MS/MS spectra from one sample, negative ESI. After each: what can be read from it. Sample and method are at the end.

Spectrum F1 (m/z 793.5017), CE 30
152.9957,13 C3H6O5P-;171.0062,5 C3H8O6P-;203.1804,4;257.2272,21 C19H29-;281.2487,71 C18H33O2-;282.2515,5;301.2174,100 C20H29O2-;302.2203,8;509.2894,9 C24H46O9P-;793.5024,40 C44H74O10P- precursor
Call: Lipid: PG 18:1_20:5 (C44H75O10P, [M-H]-). Double-bond positions are not determined. tR 7.8 min.

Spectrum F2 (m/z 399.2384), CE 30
59.0138,100 C2H3O2-;179.1594,34;232.9610,30;290.2684,29
Call: The ion is C21H35O7-. tR 7.9 min.

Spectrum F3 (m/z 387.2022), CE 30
59.0139,100 C2H3O2-;73.0292,19 C3H5O2-;87.0087,32 C3H3O3-;99.0451,20 C5H7O2-;113.0611,19 C6H9O2-;141.0175,26;173.8774,15;387.2032,51 C19H31O8- precursor
Call: Tentative composition C19H31O8-. tR 7.9 min.

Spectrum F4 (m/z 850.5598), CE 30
191.9697,8 C4H3NO6P-;265.2178,61 C17H29O2-;279.2342,23;289.2185,19;291.2345,12;303.2336,100 C20H31O2-;304.2376,8;490.3008,9;776.5209,22;845.1782,9
Call: phosphatidylcholine; PC 17:2_20:4; C45H78NO8P; [M+CH3COO]-. tR 7.9 min.

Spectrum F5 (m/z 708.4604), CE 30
140.0116,7 C2H7NO4P-;227.2020,66 C14H27O2-;257.2284,20 C19H29-;257.7868,6;301.2173,100 C20H29O2-;420.2063,6;424.2466,10 C19H39NO7P-
Call: Fragments are those of a phosphatidylethanolamine. Mass fits PE 14:0_20:5, C39H68NO8P, as [M-H]-. Chain lengths come from the fragments; sn-positions and double-bond positions are open. tR 7.9 min.

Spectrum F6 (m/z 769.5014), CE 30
121.1536,7;149.0532,7;152.9960,11 C3H6O5P-;244.9919,8;253.2191,11;277.2183,12 C18H29O2-;279.2328,100 C18H31O2-;281.2485,11 C18H33O2-;336.9741,8;343.3328,8
Call: Lipid: PG 18:2_18:2 (C42H75O10P, [M-H]-). Chain lengths come from the fragments; sn-positions and double-bond positions are open. tR 7.9 min.

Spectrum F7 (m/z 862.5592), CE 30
168.0431,6 C4H11NO4P-;224.0694,5 C7H15NO5P-;257.2275,19 C19H29-;279.2330,75 C18H31O2-;280.2365,4;301.2174,100 C20H29O2-;302.2209,7;504.3098,11 C25H47NO7P-;788.5240,27 C45H75NO8P-;789.5274,4
Call: PC 18:2_20:5, C46H78NO8P, [M+CH3COO]-; phosphatidylcholine by its class-specific fragments. Chain lengths come from the fragments; sn-positions and double-bond positions are open. tR 8.0 min.

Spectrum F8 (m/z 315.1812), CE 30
59.0138,100 C2H3O2-;59.9921,10;87.0087,23 C3H3O3-;121.0568,11;127.0407,14 C6H7O3-;315.1828,23 C16H27O6- precursor
Call: The ion is C16H27O6-. tR 8.0 min.

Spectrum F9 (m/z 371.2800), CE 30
59.0139,100 C2H3O2-;86.0467,21;87.0089,31 C3H3O3-;127.0402,27 C6H7O3-
Call: The ion is C21H39O5-. tR 8.1 min.

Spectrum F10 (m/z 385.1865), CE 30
59.0138,100 C2H3O2-;87.0092,44 C3H3O3-;113.0610,46 C6H9O2-;318.9913,29;327.7416,32;368.7784,30
Call: The ion is C19H29O8-. tR 8.1 min.

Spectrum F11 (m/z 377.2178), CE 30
59.0138,100 C2H3O2-;85.1143,47;97.0662,49 C6H9O-;113.0991,47;208.9311,47
Call: The ion is C18H33O8-. tR 8.1 min.

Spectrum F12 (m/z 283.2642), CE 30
57.0346,1 C3H5O-;59.0137,1 C2H3O2-;83.0502,1 C5H7O-;99.0450,1 C5H7O2-;239.2012,1 C15H27O2-;283.2643,100 C18H35O2- precursor
Call: The ion is C18H35O2-. Class: Fatty Acyls. May be an in-source fragment. tR 8.1 min.

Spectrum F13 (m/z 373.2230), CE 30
57.0345,19 C3H5O-;59.0138,100 C2H3O2-;87.0088,21 C3H3O3-;143.0719,17 C7H11O3-;226.1141,13;237.7801,13
Call: The ion is C19H33O7-. tR 8.1 min.

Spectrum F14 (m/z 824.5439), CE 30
168.0432,6 C4H11NO4P-;203.1807,3;224.0695,6 C7H15NO5P-;241.2174,56 C15H29O2-;257.2275,17 C19H29-;267.2330,13 C17H31O2-;275.2016,26 C18H27O2-;301.2174,100 C20H29O2-;302.2210,6;466.2941,11 C22H45NO7P-;750.5083,35 C42H73NO8P-;751.5109,6
Call: Fragments are those of a phosphatidylcholine. Mass fits PC 15:0_20:5, C43H76NO8P, as [M+CH3COO]-. Chain lengths come from the fragments; sn-positions and double-bond positions are open. tR 8.1 min.

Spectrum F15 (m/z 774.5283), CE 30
225.1872,8;227.2032,3;239.2020,33 C15H27O2-;251.2017,11 C16H27O2-;253.2174,100 C16H29O2-;254.2211,6;267.2332,21 C17H31O2-;281.2478,3;464.2783,6 C22H43NO7P-;700.4958,27
Call: Lipid: PC 15:1_16:1 (C39H74NO8P, [M+CH3COO]-). Double-bond positions are not determined. tR 8.1 min.

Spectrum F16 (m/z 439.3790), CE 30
59.0139,100 C2H3O2-;90.0225,17;100.0484,17;397.3690,73 C25H49O3-;439.3813,68 C27H51O4- precursor
Call: The ion is C27H51O4-. tR 8.1 min.
Candidates for C27H52O4 [M-H]-, with the chance of each: 2-acetyloxypentacosanoic acid, CCCCCCCCCCCCCCCCCCCCCCCC(OC(C)=O)C(=O)O (0.09); 2-acetyloxy-23-methyltetracosanoic acid, CC(=O)OC(CCCCCCCCCCCCCCCCCCCCC(C)C)C(=O)O (0.03); something else (0.88)

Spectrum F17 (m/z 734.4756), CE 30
103.8814,6;140.0112,10 C2H7NO4P-;169.9649,6;196.0379,7 C5H11NO5P-;253.2171,61 C16H29O2-;257.2282,19 C19H29-;301.2176,100 C20H29O2-;450.2642,13
Call: Fragments are those of a phosphatidylethanolamine. Mass fits PE 16:1_20:5, C41H70NO8P, as [M-H]-. tR 8.2 min.

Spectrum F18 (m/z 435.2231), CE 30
57.0348,74 C3H5O-;59.0137,100 C2H3O2-;97.0654,71 C6H9O-;334.3824,55;355.1831,58
Call: The ion is C20H35O10-. tR 8.2 min.

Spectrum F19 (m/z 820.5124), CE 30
152.9962,4;198.0182,6 C4H9NO6P-;257.2278,21 C19H29-;281.2486,70 C18H33O2-;282.2515,4;301.2173,100 C20H29O2-;302.2221,9;536.2991,9 C25H47NO9P-;820.5159,21 C45H75NO10P- precursor
Call: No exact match. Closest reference: PE 38:6 ([M-H]- 762.5079), shifted by +58.0055 (+C2H2O2). Likely C45H76NO10P, observed as [M-H]-. tR 8.2 min.

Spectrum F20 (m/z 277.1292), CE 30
59.0139,100 C2H3O2-;122.8632,41;207.0199,47;217.1084,86 C10H17O5-;272.8826,42
Call: The ion is C12H21O7-. tR 8.2 min.

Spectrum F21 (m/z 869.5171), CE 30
96.9698,3 H2O4P-;152.9960,12 C3H6O5P-;223.0022,9 C6H8O7P-;241.0115,42 C6H10O8P-;257.2281,7 C19H29-;259.0231,5 C6H12O9P-;269.2487,43 C17H33O2-;270.2532,3;297.0377,6 C9H14O9P-;301.2175,34 C20H29O2-;405.2400,18;437.2119,2 C30H29O3-;466.5230,2;567.2930,19 C26H48O11P-;585.3061,4 C26H50O12P-;869.5187,100 C46H78O13P- precursor
Call: phosphatidylinositol; PI 17:0_20:5; C46H79O13P; [M-H]-. Chain lengths come from the fragments; sn-positions and double-bond positions are open. tR 8.2 min.

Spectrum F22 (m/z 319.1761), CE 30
59.0139,100 C2H3O2-;71.0137,30 C3H3O2-;86.0193,29;87.0089,41 C3H3O3-;183.8718,29;195.1942,28
Call: The ion is C15H27O7-. tR 8.2 min.

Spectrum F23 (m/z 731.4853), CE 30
152.9964,16 C3H6O5P-;239.2033,23;253.2173,100 C16H29O2-;267.2337,60 C17H31O2-;279.2362,10;281.2482,53 C18H33O2-;414.9037,7;560.2713,7;731.4896,59 C39H72O10P- precursor
Call: Head-group and chain ions give phosphatidylglycerol (or its isomer BMP): PG 16:1_17:1, C39H73O10P, [M-H]-. Chain lengths come from the fragments; sn-positions and double-bond positions are open. tR 8.2 min.

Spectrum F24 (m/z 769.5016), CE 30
152.9962,6 C3H6O5P-;171.0066,4 C3H8O6P-;277.2173,100 C18H29O2-;278.2233,6;281.2487,35 C18H33O2-;281.2803,3;509.2896,4 C24H46O9P-;574.7696,3;769.5005,27 C42H74O10P- precursor
Call: Lipid: PG 18:1_18:3 (C42H75O10P, [M-H]-). Chain lengths come from the fragments; sn-positions and double-bond positions are open. tR 8.3 min.

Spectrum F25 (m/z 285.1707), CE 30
59.0138,100 C2H3O2-;62.9014,29;121.0300,40 C7H5O2-;215.9509,30;285.1716,53 C15H25O5- precursor
Call: The ion is C15H25O5-. tR 8.3 min.

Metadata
Organism or sample type: Caenorhabditis elegans
Mass spectrometer: Thermo Orbitrap ID-X Tribrid
Preparation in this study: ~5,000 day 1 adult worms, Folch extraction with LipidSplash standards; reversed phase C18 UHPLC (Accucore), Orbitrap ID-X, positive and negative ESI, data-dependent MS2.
Sample metadata: medium: NGM plates with OP50, 51 mM NaCl; material: whole worms (day 1 adults); time: day 1 adult; genotype: osm-8(dr170) mutant; method: negative mode lipidomics, C18
Dataset: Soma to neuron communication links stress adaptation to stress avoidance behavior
